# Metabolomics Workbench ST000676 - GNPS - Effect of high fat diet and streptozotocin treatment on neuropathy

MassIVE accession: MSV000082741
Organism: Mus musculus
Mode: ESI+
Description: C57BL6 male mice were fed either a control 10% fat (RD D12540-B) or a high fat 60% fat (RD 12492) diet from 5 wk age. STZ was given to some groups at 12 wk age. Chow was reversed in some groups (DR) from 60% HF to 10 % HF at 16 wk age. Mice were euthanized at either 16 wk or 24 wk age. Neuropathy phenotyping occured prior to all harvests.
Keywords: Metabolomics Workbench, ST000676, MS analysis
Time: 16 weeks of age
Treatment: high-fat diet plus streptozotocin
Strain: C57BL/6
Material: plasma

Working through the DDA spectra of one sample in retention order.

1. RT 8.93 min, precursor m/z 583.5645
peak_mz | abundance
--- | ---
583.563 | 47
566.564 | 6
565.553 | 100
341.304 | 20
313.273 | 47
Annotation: Ion formula C37H75O4+; adduct and structure open. Class: Glycerolipids. Estimated probability 1.00.
Peaks:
  313.273 C19H37O3+
  341.304 C21H41O3+
  565.553 C37H73O3+ (loss of H2O)
  583.563 C37H75O4+ precursor

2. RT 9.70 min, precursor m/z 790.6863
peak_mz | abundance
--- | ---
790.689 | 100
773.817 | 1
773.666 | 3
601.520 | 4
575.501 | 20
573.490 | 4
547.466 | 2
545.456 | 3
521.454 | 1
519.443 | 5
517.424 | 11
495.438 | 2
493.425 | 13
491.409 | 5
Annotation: Ion formula probably C49H92NO6+.
Peaks:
  491.409 C31H55O4+
  493.425 C31H57O4+
  495.438 C31H59O4+
  517.424 C33H57O4+
  519.443 C33H59O4+
  521.454 C33H61O4+
  545.456 C35H61O4+
  573.490 C37H65O4+
  575.501 C37H67O4+
  601.520 C39H69O4+
  773.666 C49H89O6+ (loss of NH3)
  790.689 C49H92NO6+ precursor

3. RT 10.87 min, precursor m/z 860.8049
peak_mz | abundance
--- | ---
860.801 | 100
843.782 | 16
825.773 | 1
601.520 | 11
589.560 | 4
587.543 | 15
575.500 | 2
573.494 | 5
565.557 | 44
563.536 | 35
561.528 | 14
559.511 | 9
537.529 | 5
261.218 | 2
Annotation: Ion formula C55H106NO5+; adduct and structure open. Class: Glycerolipids. Estimated probability 0.99.
Peaks:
  559.511 C37H67O3+
  563.536 C37H71O3+
  565.557 C37H73O3+
  575.500 C37H67O4+
  843.782 C55H103O5+ (loss of NH3)
  860.801 C55H106NO5+ precursor

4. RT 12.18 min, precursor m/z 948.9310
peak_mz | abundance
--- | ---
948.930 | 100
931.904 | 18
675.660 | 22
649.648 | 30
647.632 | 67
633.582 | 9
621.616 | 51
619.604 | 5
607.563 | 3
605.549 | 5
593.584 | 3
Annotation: Ion formula probably C61H122NO5+.
Peaks:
  619.604 C41H79O3+
  621.616 C41H81O3+
  647.632 C43H83O3+
  649.648 C43H85O3+
  675.660 C45H87O3+
  931.904 C61H119O5+ (loss of NH3)
  948.930 C61H122NO5+ precursor
